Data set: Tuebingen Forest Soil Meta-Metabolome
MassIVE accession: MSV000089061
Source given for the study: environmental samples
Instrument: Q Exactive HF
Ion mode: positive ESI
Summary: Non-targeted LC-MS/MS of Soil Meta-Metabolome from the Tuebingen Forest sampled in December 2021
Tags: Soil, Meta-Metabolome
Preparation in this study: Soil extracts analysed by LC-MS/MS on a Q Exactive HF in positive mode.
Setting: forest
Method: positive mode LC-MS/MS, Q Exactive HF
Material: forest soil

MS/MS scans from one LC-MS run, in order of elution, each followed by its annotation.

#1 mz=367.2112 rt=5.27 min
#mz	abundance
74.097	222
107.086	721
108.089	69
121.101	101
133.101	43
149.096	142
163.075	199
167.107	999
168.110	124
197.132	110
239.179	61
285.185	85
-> C20H31O6+; most likely C20H30O6 as [M+H]+. No structure assigned. Estimated probability 0.76.
Peak assignments: 107.086 C8H11+; 163.075 C10H11O2+; 167.107 C10H15O2+; 197.132 C15H17+; 239.179 C18H23+; 285.185 C19H25O2+

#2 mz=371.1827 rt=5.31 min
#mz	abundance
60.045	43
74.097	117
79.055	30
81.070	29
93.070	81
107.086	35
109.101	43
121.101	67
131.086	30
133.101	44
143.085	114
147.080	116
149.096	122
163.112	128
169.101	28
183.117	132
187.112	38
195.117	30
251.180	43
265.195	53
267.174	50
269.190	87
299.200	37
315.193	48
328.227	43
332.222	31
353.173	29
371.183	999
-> C20H28NaO5+; most likely C20H28O5 as [M+Na]+. No structure assigned. Estimated probability 0.92.
Peak assignments: 79.055 C6H7+; 81.070 C6H9+; 93.070 C7H9+; 107.086 C8H11+; 109.101 C8H13+; 143.085 C11H11+; 147.080 C10H11O+; 163.112 C11H15O+; 169.101 C13H13+; 183.117 C14H15+; 187.112 C13H15O+; 195.117 C15H15+; 251.180 C19H23+; 269.190 C19H25O+; 315.193 C18H28NaO3+; 353.173 C20H26NaO4+; 371.183 C20H28NaO5+ (precursor)

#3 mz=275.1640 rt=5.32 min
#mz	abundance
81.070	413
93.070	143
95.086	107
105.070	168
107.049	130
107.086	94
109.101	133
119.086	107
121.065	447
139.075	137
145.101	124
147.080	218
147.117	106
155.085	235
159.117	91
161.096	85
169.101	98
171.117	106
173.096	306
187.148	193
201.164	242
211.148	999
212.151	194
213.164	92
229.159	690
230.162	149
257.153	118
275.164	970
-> Level 3: related to the [M+H-H2O]+ ion of 7-hydroxy-1,4a-dimethyl-9-oxo-7-propan-2-yl-2,3,4,4b,5,6,10,10a-octahydrophenanthrene-1-carboxylic acid, CC(C)C1(O)C=C2C(=O)CC3C(C)(C(=O)O)CCCC3(C)C2CC1, with -C3H6 (-42.0470 Da). Ion formula C17H23O3+. The formula is firmer than the structure.
Peak assignments: 81.070 C6H9+; 93.070 C7H9+; 95.086 C7H11+; 105.070 C8H9+; 107.049 C7H7O+; 107.086 C8H11+; 109.101 C8H13+; 119.086 C9H11+; 121.065 C8H9O+; 139.075 C8H11O2+; 147.080 C10H11O+; 155.085 C12H11+; 161.096 C11H13O+; 169.101 C13H13+; 171.117 C13H15+; 173.096 C12H13O+; 187.148 C14H19+; 201.164 C15H21+; 211.148 C16H19+; 213.164 C16H21+; 229.159 C16H21O+; 257.153 C17H21O2+; 275.164 C17H23O3+ (precursor)

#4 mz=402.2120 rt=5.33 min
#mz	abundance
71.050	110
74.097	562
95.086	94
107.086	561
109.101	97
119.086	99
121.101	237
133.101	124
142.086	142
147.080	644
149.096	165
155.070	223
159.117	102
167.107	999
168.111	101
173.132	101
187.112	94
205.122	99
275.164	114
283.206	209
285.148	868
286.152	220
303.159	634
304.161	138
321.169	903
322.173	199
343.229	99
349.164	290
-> Composition C19H32NO8+; not identified further. Estimated probability 0.92.
Peak assignments: 71.050 C4H7O+; 95.086 C7H11+; 107.086 C8H11+; 109.101 C8H13+; 119.086 C9H11+; 147.080 C10H11O+; 155.070 C8H11O3+; 167.107 C10H15O2+; 187.112 C13H15O+; 205.122 C13H17O2+; 275.164 C17H23O3+; 285.148 C18H21O3+; 303.159 C18H23O4+; 321.169 C18H25O5+

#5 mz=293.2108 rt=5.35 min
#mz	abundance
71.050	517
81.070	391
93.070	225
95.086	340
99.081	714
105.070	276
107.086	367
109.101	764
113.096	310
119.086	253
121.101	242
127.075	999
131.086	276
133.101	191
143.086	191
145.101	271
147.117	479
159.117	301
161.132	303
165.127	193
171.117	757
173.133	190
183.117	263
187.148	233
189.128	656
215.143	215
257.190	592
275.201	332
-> Composition C18H29O3+; not identified further. Estimated probability 0.99.
Peak assignments: 71.050 C4H7O+; 81.070 C6H9+; 93.070 C7H9+; 95.086 C7H11+; 99.081 C6H11O+; 105.070 C8H9+; 107.086 C8H11+; 109.101 C8H13+; 113.096 C7H13O+; 119.086 C9H11+; 127.075 C7H11O2+; 143.086 C11H11+; 161.132 C12H17+; 165.127 C11H17O+; 187.148 C14H19+; 189.128 C13H17O+; 215.143 C15H19O+; 257.190 C18H25O+; 275.201 C18H27O2+

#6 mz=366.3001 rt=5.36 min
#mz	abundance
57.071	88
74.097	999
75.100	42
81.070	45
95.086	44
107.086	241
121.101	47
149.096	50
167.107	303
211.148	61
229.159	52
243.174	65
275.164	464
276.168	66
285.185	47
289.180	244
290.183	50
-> Composition C22H40NO3+; not identified further. Estimated probability 0.98.
Peak assignments: 57.071 C4H9+; 74.097 C4H12N+; 81.070 C6H9+; 95.086 C7H11+; 107.086 C8H11+; 167.107 C10H15O2+

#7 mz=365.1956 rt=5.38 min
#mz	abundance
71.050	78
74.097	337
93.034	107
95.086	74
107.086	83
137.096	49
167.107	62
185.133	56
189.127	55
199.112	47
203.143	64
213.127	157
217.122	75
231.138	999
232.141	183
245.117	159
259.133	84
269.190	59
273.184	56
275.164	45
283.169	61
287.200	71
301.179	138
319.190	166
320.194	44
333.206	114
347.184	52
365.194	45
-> C20H29O6+; most likely C20H28O6 as [M+H]+. No structure assigned. Estimated probability 0.93.
Peak assignments: 71.050 C4H7O+; 93.034 C6H5O+; 95.086 C7H11+; 107.086 C8H11+; 137.096 C9H13O+; 167.107 C10H15O2+; 185.133 C14H17+; 189.127 C13H17O+; 199.112 C14H15O+; 203.143 C14H19O+; 213.127 C15H17O+; 217.122 C14H17O2+; 231.138 C15H19O2+; 245.117 C15H17O3+; 259.133 C16H19O3+; 269.190 C19H25O+; 275.164 C17H23O3+; 283.169 C19H23O2+; 301.179 C19H25O3+; 319.190 C19H27O4+; 365.194 C20H29O6+ (precursor)

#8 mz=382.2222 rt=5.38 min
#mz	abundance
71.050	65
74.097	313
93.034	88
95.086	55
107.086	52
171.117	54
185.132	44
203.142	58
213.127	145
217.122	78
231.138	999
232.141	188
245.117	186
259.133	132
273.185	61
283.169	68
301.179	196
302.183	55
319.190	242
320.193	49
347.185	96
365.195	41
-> Composition C20H32NO6+; not identified further. Estimated probability 0.99.
Peak assignments: 71.050 C4H7O+; 93.034 C6H5O+; 95.086 C7H11+; 107.086 C8H11+; 171.117 C13H15+; 185.132 C14H17+; 217.122 C14H17O2+; 231.138 C15H19O2+; 273.185 C18H25O2+; 283.169 C19H23O2+; 301.179 C19H25O3+; 319.190 C19H27O4+

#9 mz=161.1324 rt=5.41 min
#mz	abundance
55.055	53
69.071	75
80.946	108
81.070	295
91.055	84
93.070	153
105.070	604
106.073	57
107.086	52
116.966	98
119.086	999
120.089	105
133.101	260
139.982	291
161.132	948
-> Composition C12H17+; not identified further. Estimated probability 0.93.
Peak assignments: 55.055 C4H7+; 69.071 C5H9+; 81.070 C6H9+; 91.055 C7H7+; 93.070 C7H9+; 105.070 C8H9+; 107.086 C8H11+; 119.086 C9H11+; 161.132 C12H17+ (precursor)

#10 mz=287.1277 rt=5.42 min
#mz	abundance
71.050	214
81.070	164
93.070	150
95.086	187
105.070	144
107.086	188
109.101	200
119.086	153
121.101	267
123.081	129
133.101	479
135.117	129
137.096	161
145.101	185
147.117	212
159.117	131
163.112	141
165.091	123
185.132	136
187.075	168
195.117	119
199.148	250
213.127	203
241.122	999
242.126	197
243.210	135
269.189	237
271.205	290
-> Composition C17H19O4+; not identified further. Estimated probability 0.98.
Peak assignments: 71.050 C4H7O+; 81.070 C6H9+; 93.070 C7H9+; 95.086 C7H11+; 105.070 C8H9+; 107.086 C8H11+; 109.101 C8H13+; 119.086 C9H11+; 123.081 C8H11O+; 137.096 C9H13O+; 163.112 C11H15O+; 165.091 C10H13O2+; 185.132 C14H17+; 187.075 C12H11O2+; 195.117 C15H15+; 199.148 C15H19+; 213.127 C15H17O+; 241.122 C16H17O2+

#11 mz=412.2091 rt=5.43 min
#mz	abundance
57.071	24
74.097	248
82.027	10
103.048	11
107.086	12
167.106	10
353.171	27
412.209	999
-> Composition C22H31NNaO5+; not identified further. This ion alone may not settle the call. Estimated probability 0.95.
Peak assignments: 57.071 C4H9+; 74.097 C4H12N+; 82.027 C2H5NNaO+; 107.086 C8H11+; 167.106 C10H15O2+; 412.209 C22H31NNaO5+ (precursor)

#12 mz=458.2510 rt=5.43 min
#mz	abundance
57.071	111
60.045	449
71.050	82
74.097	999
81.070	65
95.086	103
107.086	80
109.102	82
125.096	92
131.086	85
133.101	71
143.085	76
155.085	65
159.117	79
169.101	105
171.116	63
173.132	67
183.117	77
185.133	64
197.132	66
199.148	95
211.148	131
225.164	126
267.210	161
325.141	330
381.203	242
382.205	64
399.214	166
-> Composition C24H37NNaO6+; not identified further. This ion alone may not settle the call. Estimated probability 0.95.
Peak assignments: 57.071 C4H9+; 60.045 C2H6NO+; 71.050 C4H7O+; 74.097 C4H12N+; 81.070 C6H9+; 95.086 C7H11+; 107.086 C8H11+; 109.102 C8H13+; 125.096 C8H13O+; 143.085 C11H11+; 155.085 C12H11+; 169.101 C13H13+; 171.116 C13H15+; 183.117 C14H15+; 185.133 C14H17+; 197.132 C15H17+; 199.148 C15H19+; 211.148 C16H19+; 225.164 C17H21+; 267.210 C20H27+; 325.141 C18H22NaO4+; 399.214 C22H32NaO5+
